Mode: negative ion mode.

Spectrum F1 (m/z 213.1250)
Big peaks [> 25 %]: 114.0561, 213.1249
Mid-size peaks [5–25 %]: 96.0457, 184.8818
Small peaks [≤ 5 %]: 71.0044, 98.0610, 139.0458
Ion formula C10H17N2O3-; adduct and structure open. Likely class: Carboxylic acids and derivatives. Confidence 0.91. tR 2.1 min. Collision energy 30.
Assigned peaks: m/z 213.1249 C10H17N2O3- (precursor); m/z 114.0561 C5H8NO2-; m/z 98.0610 C5H8NO-; m/z 96.0457 C5H6NO-

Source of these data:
Mass spectrometer: Thermo Scientific Q Exactive Plus
Repository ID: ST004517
